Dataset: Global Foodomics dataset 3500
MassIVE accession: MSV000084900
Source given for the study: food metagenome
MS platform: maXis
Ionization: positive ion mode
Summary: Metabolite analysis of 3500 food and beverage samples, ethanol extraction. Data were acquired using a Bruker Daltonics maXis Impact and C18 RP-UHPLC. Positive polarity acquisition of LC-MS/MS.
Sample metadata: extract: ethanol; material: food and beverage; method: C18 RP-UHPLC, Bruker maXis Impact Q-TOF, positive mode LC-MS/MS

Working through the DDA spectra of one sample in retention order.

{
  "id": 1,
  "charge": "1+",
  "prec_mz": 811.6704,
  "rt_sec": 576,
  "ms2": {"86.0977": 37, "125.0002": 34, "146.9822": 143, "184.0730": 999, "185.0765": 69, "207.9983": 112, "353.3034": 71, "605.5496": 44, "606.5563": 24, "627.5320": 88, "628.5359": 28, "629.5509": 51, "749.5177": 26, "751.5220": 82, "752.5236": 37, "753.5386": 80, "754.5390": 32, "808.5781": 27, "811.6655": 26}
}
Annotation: C47H92N2O6P+; most likely C47H91N2O6P as [M+H]+. No structure assigned. Likely class: Sphingolipids. Estimated probability 0.91.
Peak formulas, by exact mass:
m/z 184.0730 C5H15NO4P+
m/z 811.6655 C47H92N2O6P+ (precursor)

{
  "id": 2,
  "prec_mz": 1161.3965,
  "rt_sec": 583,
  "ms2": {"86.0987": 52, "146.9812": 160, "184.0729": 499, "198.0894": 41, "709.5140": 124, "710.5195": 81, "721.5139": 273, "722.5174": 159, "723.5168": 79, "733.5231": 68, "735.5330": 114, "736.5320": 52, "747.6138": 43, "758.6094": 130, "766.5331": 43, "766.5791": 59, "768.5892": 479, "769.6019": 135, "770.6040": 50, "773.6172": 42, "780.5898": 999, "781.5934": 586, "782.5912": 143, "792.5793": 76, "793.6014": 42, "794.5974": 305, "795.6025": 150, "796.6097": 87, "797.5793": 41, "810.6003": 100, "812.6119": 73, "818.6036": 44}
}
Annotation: Unassigned.

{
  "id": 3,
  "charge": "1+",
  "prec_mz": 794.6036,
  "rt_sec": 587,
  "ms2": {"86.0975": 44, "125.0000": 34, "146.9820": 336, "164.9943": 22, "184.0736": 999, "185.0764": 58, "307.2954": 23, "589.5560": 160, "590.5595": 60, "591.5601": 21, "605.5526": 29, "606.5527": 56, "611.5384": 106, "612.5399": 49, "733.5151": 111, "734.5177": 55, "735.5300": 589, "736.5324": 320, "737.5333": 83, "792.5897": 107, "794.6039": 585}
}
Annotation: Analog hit: PC 36:1 | [M+Na]+ | delta -15.9949 | -O. That gives C44H86NO7P ([M+Na]+). The formula is firmer than the structure.
Peak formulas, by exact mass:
m/z 146.9820 C2H5NaO4P+
m/z 605.5526 C39H73O4+
m/z 611.5384 C39H72NaO3+
m/z 735.5300 C41H77NaO7P+
m/z 794.6039 C44H86NNaO7P+ (precursor)

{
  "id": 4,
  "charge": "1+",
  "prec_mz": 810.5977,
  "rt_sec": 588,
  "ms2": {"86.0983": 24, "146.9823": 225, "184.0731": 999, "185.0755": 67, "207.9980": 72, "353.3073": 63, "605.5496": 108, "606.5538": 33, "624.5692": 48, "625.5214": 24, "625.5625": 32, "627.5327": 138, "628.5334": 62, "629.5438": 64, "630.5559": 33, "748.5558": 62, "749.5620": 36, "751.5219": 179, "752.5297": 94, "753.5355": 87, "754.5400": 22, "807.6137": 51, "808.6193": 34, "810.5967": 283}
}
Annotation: The ion is C44H86NNaO8P+. Estimated probability 0.95.
Peak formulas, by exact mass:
m/z 146.9823 C2H5NaO4P+
m/z 207.9980 C3H8NNaO6P+
m/z 353.3073 C22H41O3+
m/z 624.5692 C40H75NNaO2+
m/z 627.5327 C39H72NaO4+
m/z 810.5967 C44H86NNaO8P+ (precursor)

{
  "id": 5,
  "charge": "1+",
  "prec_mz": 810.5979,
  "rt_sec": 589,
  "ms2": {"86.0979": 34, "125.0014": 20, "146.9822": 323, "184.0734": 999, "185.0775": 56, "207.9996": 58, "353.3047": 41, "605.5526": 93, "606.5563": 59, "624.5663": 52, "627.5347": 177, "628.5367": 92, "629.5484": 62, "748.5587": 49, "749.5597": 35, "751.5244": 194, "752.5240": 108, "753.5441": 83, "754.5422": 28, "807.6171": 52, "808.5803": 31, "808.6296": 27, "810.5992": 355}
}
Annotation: The ion is C44H86NNaO8P+. Likely class: Glycerophospholipids. Estimated probability 0.95.
Peak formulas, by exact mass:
m/z 146.9822 C2H5NaO4P+
m/z 605.5526 C39H73O4+
m/z 629.5484 C39H74NaO4+
m/z 751.5244 C41H77NaO8P+
m/z 752.5240 C40H76NNaO8P+
m/z 753.5441 C41H79NaO8P+
m/z 810.5992 C44H86NNaO8P+ (precursor)

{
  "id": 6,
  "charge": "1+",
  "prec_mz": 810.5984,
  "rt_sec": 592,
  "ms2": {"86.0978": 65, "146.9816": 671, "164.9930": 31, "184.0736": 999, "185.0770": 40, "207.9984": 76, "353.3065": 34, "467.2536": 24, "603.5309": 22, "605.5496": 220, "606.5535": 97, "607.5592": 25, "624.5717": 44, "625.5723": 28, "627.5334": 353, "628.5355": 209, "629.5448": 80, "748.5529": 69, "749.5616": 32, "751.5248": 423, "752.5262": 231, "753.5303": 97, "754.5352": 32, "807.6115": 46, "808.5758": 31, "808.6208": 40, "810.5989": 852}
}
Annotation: The ion is C44H86NNaO8P+. Likely class: Glycerophospholipids. Estimated probability 0.95.
Peak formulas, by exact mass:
m/z 146.9816 C2H5NaO4P+
m/z 207.9984 C3H8NNaO6P+
m/z 627.5334 C39H72NaO4+
m/z 751.5248 C41H77NaO8P+
m/z 810.5989 C44H86NNaO8P+ (precursor)

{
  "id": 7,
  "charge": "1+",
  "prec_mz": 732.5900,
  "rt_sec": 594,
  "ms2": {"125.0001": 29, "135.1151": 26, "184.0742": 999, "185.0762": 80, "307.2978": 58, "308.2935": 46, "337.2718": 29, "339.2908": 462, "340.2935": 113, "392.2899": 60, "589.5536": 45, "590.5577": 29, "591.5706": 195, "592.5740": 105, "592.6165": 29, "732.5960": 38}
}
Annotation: The ion is C41H83NO7P+. Likely class: Glycerophospholipids. Estimated probability 0.98.
Peak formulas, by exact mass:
m/z 184.0742 C5H15NO4P+
m/z 339.2908 C21H39O3+
m/z 591.5706 C39H75O3+
m/z 732.5960 C41H83NO7P+ (precursor)

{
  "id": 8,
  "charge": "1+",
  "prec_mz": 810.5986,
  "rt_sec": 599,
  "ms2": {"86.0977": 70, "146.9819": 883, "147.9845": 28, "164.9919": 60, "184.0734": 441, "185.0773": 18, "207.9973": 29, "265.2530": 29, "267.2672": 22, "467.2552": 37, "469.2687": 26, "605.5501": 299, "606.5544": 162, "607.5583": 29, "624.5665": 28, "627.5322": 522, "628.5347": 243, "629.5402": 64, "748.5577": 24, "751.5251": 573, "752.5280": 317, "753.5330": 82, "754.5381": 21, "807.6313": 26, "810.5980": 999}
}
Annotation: The ion is C44H86NNaO8P+. Likely class: Glycerophospholipids. Estimated probability 0.95.
Peak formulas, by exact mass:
m/z 146.9819 C2H5NaO4P+
m/z 164.9919 C2H7NaO5P+
m/z 467.2552 C23H41NaO6P+
m/z 627.5322 C39H72NaO4+
m/z 751.5251 C41H77NaO8P+
m/z 810.5980 C44H86NNaO8P+ (precursor)

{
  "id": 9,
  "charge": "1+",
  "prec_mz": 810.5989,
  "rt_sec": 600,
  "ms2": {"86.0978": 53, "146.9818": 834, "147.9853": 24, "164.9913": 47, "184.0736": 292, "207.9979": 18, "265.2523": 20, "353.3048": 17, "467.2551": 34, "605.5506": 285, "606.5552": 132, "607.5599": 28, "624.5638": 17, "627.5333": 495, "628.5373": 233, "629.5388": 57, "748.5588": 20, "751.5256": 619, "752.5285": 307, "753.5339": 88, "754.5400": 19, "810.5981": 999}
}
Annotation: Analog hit: PC 34:1 | [M+Na]+ | delta +28.0313 | +C2H4. That gives C44H86NO8P ([M+Na]+). Probably C2H4 more (chain two carbons longer, or two methyls); the site is not known. Treat the relationship as a lead only.
Peak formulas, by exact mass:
m/z 146.9818 C2H5NaO4P+
m/z 467.2551 C23H41NaO6P+
m/z 627.5333 C39H72NaO4+
m/z 751.5256 C41H77NaO8P+
m/z 810.5981 C44H86NNaO8P+ (precursor)

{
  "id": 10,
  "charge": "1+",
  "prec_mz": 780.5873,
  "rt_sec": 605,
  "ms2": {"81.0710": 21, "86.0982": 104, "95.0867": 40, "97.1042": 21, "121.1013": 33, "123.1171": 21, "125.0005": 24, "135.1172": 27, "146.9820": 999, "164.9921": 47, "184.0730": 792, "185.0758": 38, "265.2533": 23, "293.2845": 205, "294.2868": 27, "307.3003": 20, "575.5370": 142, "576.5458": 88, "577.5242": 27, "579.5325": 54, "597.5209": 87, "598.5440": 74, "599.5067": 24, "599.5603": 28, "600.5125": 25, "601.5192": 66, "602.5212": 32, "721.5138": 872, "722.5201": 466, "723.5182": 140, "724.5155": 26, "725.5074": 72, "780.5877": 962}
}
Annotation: The ion is C43H84NNaO7P+. Estimated probability 0.92.
Peak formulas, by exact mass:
m/z 95.0867 C7H11+
m/z 146.9820 C2H5NaO4P+
m/z 164.9921 C2H7NaO5P+
m/z 293.2845 C20H37O+
m/z 575.5370 C36H72NaO3+
m/z 579.5325 C35H72NaO4+
m/z 597.5209 C38H70NaO3+
m/z 721.5138 C40H75NaO7P+
m/z 780.5877 C43H84NNaO7P+ (precursor)

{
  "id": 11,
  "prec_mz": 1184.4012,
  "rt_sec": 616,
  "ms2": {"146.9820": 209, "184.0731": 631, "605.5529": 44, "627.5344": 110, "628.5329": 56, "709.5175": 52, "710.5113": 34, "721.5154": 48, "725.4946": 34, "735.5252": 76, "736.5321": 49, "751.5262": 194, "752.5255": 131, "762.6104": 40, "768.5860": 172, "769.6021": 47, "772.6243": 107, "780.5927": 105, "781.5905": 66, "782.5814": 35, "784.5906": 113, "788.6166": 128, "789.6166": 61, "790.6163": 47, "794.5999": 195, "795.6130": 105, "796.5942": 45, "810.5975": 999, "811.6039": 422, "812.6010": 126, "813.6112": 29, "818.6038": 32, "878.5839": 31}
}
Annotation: No confident match or formula.

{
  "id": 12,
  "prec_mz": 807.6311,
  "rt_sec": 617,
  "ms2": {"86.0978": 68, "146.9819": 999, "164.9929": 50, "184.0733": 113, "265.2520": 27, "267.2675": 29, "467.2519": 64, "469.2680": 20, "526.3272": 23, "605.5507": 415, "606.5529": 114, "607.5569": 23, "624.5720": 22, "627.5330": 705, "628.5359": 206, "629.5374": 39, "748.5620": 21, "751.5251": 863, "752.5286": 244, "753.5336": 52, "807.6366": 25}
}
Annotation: Unassigned.

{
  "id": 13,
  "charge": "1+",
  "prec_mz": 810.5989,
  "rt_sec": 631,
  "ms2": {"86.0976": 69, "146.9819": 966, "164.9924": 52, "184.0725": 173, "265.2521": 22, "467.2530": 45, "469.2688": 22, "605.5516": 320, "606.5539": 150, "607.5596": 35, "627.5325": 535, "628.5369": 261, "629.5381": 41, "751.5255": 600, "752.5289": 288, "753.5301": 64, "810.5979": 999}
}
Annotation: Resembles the [M+Na]+ spectrum of PC 34:1 (m/z 782.5670); the precursor differs by +C2H4. That gives C44H86NO8P ([M+Na]+). Reads as C2H4 more (chain two carbons longer, or two methyls). The scaffold is a hypothesis.
Peak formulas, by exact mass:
m/z 86.0976 C5H12N+
m/z 146.9819 C2H5NaO4P+
m/z 265.2521 C18H33O+
m/z 467.2530 C23H41NaO6P+
m/z 469.2688 C23H43NaO6P+
m/z 627.5325 C39H72NaO4+
m/z 751.5255 C41H77NaO8P+
m/z 810.5979 C44H86NNaO8P+ (precursor)

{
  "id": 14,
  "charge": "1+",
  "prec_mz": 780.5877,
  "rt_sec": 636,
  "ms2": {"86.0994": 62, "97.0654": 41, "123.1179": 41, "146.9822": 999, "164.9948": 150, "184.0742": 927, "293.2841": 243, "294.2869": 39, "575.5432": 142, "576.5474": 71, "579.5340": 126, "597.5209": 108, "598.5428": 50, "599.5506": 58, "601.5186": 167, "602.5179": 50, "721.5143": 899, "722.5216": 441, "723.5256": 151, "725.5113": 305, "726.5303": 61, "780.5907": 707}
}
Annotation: The ion is C43H84NNaO7P+. Likely class: Glycerophospholipids. Estimated probability 0.92.
Peak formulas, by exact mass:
m/z 97.0654 C6H9O+
m/z 123.1179 C9H15+
m/z 146.9822 C2H5NaO4P+
m/z 293.2841 C20H37O+
m/z 597.5209 C38H70NaO3+
m/z 721.5143 C40H75NaO7P+
m/z 780.5907 C43H84NNaO7P+ (precursor)

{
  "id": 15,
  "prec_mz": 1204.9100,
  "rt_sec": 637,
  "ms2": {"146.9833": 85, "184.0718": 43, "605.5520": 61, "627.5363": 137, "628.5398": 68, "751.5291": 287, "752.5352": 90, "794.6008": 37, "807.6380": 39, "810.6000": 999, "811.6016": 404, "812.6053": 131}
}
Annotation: No confident match or formula.

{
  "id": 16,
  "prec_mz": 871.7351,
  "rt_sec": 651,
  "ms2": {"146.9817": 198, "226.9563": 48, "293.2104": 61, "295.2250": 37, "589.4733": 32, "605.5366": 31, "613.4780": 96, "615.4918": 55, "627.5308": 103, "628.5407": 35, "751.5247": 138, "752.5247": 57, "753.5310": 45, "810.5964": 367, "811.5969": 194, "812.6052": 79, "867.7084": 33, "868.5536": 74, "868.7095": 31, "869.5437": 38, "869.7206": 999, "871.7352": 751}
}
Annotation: Not annotated.

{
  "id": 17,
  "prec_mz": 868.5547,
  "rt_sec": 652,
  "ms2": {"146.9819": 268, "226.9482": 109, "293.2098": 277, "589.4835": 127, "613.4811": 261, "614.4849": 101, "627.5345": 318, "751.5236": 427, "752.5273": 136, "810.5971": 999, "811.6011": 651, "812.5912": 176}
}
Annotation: Not annotated.

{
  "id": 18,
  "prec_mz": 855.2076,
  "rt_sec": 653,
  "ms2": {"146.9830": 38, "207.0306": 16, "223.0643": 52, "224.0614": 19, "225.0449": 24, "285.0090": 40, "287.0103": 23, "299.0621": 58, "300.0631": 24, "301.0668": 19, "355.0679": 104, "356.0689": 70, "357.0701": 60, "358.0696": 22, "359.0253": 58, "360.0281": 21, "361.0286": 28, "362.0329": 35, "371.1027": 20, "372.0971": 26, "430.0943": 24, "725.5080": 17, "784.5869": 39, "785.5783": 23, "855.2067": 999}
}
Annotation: No annotation.
